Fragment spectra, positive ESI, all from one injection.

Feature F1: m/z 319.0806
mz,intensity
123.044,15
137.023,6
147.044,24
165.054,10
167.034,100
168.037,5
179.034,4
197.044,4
Ion C16H15O7+, likely [M+H]+ of C16H14O7; structure open. Estimated probability 0.99. Retention 573 s.
Peak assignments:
197.044: C9H9O5+ (C7H6O2 lost)
179.034: C9H7O4+ (C7H8O3 lost)
167.034: C8H7O4+ (C8H8O3 lost)
165.054: C9H9O3+ (C7H6O4 lost)
147.044: C9H7O2+ (C7H8O5 lost)
137.023: C7H5O3+ (C9H10O4 lost)
123.044: C7H7O2+ (C9H8O5 lost)
Structure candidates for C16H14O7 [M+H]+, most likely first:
O=Cc1c(O)cc(O)c2c1OC(c1ccc(O)c(O)c1)C(O)C2 (20%)
O=Cc1c(O)cc2c(c1O)CC(O)C(c1ccc(O)c(O)c1)O2 (18%)
Oc1ccc(C2Oc3cc4c(c(O)c3CC2O)OCO4)cc1O (in silico) (6%)
something else (56%)

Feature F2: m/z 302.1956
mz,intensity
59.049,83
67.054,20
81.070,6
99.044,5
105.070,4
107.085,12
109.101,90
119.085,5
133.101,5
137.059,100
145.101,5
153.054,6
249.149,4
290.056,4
Ion C15H28NO5+, likely [M+NH4]+ of C15H24O5; structure open. Estimated probability 0.96. Retention 573 s.
Peak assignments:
153.054: C8H9O3+ (C7H19NO2 lost)
145.101: C11H13+ (C4H15NO5 lost)
137.059: C8H9O2+ (C7H19NO3 lost)
133.101: C10H13+ (C5H15NO5 lost)
119.085: C9H11+ (C6H17NO5 lost)
109.101: C8H13+ (C7H15NO5 lost)
107.085: C8H11+ (C7H17NO5 lost)
105.070: C8H9+ (C7H19NO5 lost)
99.044: C5H7O2+
81.070: C6H9+
67.054: C5H7+
59.049: C3H7O+

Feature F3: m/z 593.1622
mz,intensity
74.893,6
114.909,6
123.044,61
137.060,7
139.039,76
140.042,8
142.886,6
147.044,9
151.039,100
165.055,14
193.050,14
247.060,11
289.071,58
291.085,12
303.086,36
Ion formula C31H29O12+; adduct and structure open. Likely class: Flavonoids. Estimated probability 1.00. Retention 575 s.
Peak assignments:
303.086: C16H15O6+
291.085: C15H15O6+
289.071: C15H13O6+
247.060: C13H11O5+
193.050: C10H9O4+
165.055: C9H9O3+
151.039: C8H7O3+
147.044: C9H7O2+
139.039: C7H7O3+
137.060: C8H9O2+
123.044: C7H7O2+

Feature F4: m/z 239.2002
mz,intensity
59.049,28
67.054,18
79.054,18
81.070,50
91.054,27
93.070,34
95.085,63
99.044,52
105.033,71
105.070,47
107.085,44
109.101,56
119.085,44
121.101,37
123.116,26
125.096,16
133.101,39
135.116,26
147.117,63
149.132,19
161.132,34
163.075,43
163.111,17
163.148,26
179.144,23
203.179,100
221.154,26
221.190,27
Ion formula C15H27O2+; adduct and structure open. Estimated probability 1.00. Retention 576 s.
Peak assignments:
221.190: C15H25O+ (H2O lost)
203.179: C15H23+ (2 H2O lost)
179.144: C12H19O+ (C3H8O lost)
163.148: C12H19+ (C3H8O2 lost)
161.132: C12H17+ (C3H10O2 lost)
149.132: C11H17+ (C4H10O2 lost)
135.116: C10H15+ (C5H12O2 lost)
125.096: C8H13O+ (C7H14O lost)
123.116: C9H15+ (C6H12O2 lost)
121.101: C9H13+ (C6H14O2 lost)
119.085: C9H11+ (C6H16O2 lost)
109.101: C8H13+ (C7H14O2 lost)
107.085: C8H11+ (C7H16O2 lost)
105.070: C8H9+ (C7H18O2 lost)
99.044: C5H7O2+ (C10H20 lost)
95.085: C7H11+ (C8H16O2 lost)
93.070: C7H9+ (C8H18O2 lost)
91.054: C7H7+ (C8H20O2 lost)
81.070: C6H9+ (C9H18O2 lost)
79.054: C6H7+ (C9H20O2 lost)
67.054: C5H7+ (C10H20O2 lost)
59.049: C3H7O+ (C12H20O lost)

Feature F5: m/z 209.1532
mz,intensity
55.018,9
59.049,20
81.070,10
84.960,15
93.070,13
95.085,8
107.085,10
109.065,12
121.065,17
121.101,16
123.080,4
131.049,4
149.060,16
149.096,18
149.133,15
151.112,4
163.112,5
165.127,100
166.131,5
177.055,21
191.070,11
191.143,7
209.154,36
Ion formula C13H21O2+; adduct and structure open. Estimated probability 1.00. Retention 577 s.
Peak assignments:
209.154: C13H21O2+ (precursor)
191.143: C13H19O+ (H2O lost)
165.127: C11H17O+ (C2H4O lost)
163.112: C11H15O+ (C2H6O lost)
151.112: C10H15O+ (C3H6O lost)
149.133: C11H17+ (C2H4O2 lost)
149.096: C10H13O+ (C3H8O lost)
123.080: C8H11O+ (C5H10O lost)
121.101: C9H13+ (C4H8O2 lost)
121.065: C8H9O+ (C5H12O lost)
109.065: C7H9O+ (C6H12O lost)
107.085: C8H11+ (C5H10O2 lost)
95.085: C7H11+ (C6H10O2 lost)
93.070: C7H9+ (C6H12O2 lost)
81.070: C6H9+ (C7H12O2 lost)
59.049: C3H7O+ (C10H14O lost)
55.018: C3H3O+ (C10H18O lost)

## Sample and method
Organisms in the study include: Aspergillaceae sp., Meruliaceae sp.
Instrument: Q Exactive Plus
Study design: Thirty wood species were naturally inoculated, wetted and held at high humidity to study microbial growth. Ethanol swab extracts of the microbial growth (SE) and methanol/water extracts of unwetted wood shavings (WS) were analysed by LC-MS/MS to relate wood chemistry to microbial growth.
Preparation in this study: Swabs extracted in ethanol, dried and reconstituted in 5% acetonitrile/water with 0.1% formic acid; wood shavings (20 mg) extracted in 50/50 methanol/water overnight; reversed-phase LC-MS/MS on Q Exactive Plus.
Extract: 50/50 methanol/water
Material: unwetted wood shavings
Project: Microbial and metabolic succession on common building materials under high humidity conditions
Keywords: metabolomics, built environment, wood
